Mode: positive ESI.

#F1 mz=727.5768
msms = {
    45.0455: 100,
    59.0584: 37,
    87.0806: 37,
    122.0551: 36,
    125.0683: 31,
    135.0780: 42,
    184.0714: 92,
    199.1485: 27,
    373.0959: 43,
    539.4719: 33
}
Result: Fragments are those of a sphingomyelin. Mass fits SM 36:3;O2, C41H79N2O6P, as [M+H]+. Sum composition; the individual chains are not resolved. Elutes at 166 s.
Peaks:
  87.0806 = C5H11O+
  199.1485 = C15H19+

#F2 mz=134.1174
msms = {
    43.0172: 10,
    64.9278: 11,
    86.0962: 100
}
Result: Ion C6H16NO2+, likely [M+H]+ of C6H15NO2; structure open. Estimated probability 0.91. Elutes at 316 s.
Peaks:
  43.0172 = C2H3O+ (loss of C4H13NO)
  86.0962 = C5H12N+ (loss of CH4O2)

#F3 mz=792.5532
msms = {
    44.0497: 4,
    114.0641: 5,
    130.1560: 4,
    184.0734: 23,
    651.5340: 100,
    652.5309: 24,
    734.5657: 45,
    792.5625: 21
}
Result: Ion formula C45H79NO8P+; adduct and structure open. Likely class: Glycerophospholipids. Estimated probability 0.99. Elutes at 244 s.
Peaks:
  44.0497 = C2H6N+
  184.0734 = C5H15NO4P+
  651.5340 = C43H71O4+ (loss of C2H8NO4P)

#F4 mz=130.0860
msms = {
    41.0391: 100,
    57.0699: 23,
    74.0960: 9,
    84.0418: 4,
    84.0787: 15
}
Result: Ion formula C6H12NO2+; adduct and structure open. Estimated probability 1.00. Elutes at 572 s.
Peaks:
  41.0391 = C3H5+ (loss of C3H7NO2)
  57.0699 = C4H9+ (loss of C2H3NO2)
  74.0960 = C4H12N+ (loss of C2O2)

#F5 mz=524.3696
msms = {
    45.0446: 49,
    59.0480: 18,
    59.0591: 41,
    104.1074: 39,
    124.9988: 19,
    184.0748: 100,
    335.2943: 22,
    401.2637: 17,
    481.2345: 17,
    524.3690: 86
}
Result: LPC 18:0, C26H54NO7P, [M+H]+; lysophosphatidylcholine by its class-specific fragments. Branching and the place of the chain on the backbone are not determined. Elutes at 415 s.
Peaks:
  59.0480 = C3H7O+
  104.1074 = C5H14NO+
  124.9988 = C2H6O4P+
  184.0748 = C12H10NO+
  401.2637 = C18H42O7P+ (loss of C8H13N)
  524.3690 = precursor

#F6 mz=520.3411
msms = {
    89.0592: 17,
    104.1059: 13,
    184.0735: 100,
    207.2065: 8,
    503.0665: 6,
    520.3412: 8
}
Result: [M+H]+ of LPC 18:2, C26H50NO7P (rule-based lipid annotation). Double-bond position and branching are not determined. Elutes at 216 s.
Peaks:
  104.1059 = C5H14NO+
  184.0735 = C5H15NO4P+
  520.3412 = precursor

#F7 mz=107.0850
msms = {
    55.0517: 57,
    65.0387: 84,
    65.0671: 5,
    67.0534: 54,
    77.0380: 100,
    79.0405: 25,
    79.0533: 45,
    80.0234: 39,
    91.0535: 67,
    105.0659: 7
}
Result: Ion formula C8H11+; adduct and structure open. Estimated probability 1.00. Elutes at 80 s.
Peaks:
  65.0387 = C5H5+ (loss of C3H6)
  67.0534 = C5H7+ (loss of C3H4)
  77.0380 = C6H5+ (loss of C2H6)
  79.0533 = C6H7+ (loss of C2H4)
  91.0535 = C7H7+ (loss of CH4)

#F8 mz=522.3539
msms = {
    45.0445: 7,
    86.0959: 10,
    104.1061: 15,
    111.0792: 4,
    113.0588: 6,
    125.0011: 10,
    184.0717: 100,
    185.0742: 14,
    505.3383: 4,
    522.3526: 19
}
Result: Level 3: LPC 18:1 | C26H52NO7P | [M+H]+. Elutes at 211 s.
Peaks:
  86.0959 = C5H12N+
  104.1061 = C5H14NO+
  111.0792 = C7H11O+
  113.0588 = C6H9O2+
  184.0717 = C5H15NO4P+
  522.3526 = precursor

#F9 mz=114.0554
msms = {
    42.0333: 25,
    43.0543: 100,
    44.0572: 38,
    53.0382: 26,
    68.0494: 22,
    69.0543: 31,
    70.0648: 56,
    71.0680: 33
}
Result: Ion C5H8NO2+, likely [M+H]+ of C5H7NO2; structure open. Estimated probability 0.96. Elutes at 751 s.
Peaks:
  42.0333 = C2H4N+ (loss of C3H4O2)
  43.0543 = C3H7+ (loss of C2HNO2)
  53.0382 = C4H5+ (loss of CH3NO2)
  68.0494 = C4H6N+ (loss of CH2O2)
  70.0648 = C4H8N+ (loss of CO2)
Candidates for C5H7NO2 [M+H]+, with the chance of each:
  3,4-Dihydro-2H-pyrrole-5-carboxylic acid, O=C(O)C1=NCCC1, p=0.44
  none of these, p=0.56

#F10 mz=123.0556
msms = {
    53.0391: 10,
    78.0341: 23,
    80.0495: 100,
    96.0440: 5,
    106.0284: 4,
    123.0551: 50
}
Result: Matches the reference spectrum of Nicotinamide. Formula C6H6N2O, ion [M+H]+, structure N=C(O)c1cccnc1. Isomers are not excluded. Belongs to Organoheterocyclic compounds / Pyridines and derivatives. Elutes at 94 s.
Peaks:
  53.0391 = C4H5+ (loss of C2H2N2O)
  78.0341 = C5H4N+ (loss of CH3NO)
  80.0495 = C5H6N+ (loss of HNCO)
  96.0440 = C5H6NO+ (loss of HCN)
  106.0284 = C6H4NO+ (loss of NH3)
  123.0551 = precursor

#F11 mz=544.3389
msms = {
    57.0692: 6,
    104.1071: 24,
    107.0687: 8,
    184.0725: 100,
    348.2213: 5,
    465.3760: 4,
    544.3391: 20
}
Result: Level 3: LPC 20:4 | C28H50NO7P | [M+H]+. Double-bond position and branching are not determined. Elutes at 201 s.
Peaks:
  57.0692 = C4H9+
  104.1071 = C5H14NO+
  184.0725 = C5H15NO4P+
  544.3391 = precursor

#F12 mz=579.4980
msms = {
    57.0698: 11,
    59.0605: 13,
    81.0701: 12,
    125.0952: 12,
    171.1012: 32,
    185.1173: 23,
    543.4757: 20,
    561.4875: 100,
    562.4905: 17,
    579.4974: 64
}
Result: Level 4: C36H67O5+. Elutes at 59 s.
Peaks:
  57.0698 = C4H9+
  81.0701 = C6H9+
  125.0952 = C8H13O+
  171.1012 = C9H15O3+
  185.1173 = C10H17O3+
  543.4757 = C36H63O3+ (loss of 2 H2O)
  561.4875 = C36H65O4+ (loss of H2O)
  579.4974 = precursor

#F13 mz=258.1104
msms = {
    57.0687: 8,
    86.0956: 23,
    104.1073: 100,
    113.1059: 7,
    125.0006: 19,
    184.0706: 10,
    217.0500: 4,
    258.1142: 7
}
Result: Level 2: Glycero-3-phosphocholine | C8H20NO6P | [M+H]+ | C[N+](C)(C)CCOP(=O)([O-])OCC(O)CO A positional isomer or stereoisomer could give the same spectrum. (Lipids and lipid-like molecules / Glycerophospholipids). Elutes at 766 s.
Peaks:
  86.0956 = C5H12N+ (loss of C3H9O6P)
  104.1073 = C5H14NO+ (loss of C3H7O5P)
  125.0006 = C2H6O4P+ (loss of C6H15NO2)

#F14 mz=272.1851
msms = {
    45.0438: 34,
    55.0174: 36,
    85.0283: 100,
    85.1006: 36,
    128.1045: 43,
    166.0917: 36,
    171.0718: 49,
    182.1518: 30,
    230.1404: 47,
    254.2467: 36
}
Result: Lipid: CAR 7:1 (C14H25NO4, [M+H]+). Double-bond position and branching are not determined. Elutes at 292 s.
Peaks:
  55.0174 = C3H3O+
  85.0283 = C4H5O2+ (loss of C10H21NO2)
  85.1006 = C6H13+ (loss of C8H13NO4)

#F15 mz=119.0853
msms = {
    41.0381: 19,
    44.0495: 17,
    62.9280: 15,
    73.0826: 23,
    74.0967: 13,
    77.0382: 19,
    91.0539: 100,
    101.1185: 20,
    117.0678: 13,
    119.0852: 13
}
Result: Ion formula C9H11+; adduct and structure open. Estimated probability 0.96. Elutes at 79 s.
Peaks:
  41.0381 = C3H5+ (loss of C6H6)
  77.0382 = C6H5+ (loss of C3H6)
  91.0539 = C7H7+ (loss of C2H4)
  119.0852 = precursor

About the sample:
Organism or sample type: Homo sapiens
Mass spectrometer: 6545 Q-TOF LC/MS
Study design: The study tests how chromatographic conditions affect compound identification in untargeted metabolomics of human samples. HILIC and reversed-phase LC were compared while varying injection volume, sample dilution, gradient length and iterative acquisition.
Dose: 2 uL injection
Data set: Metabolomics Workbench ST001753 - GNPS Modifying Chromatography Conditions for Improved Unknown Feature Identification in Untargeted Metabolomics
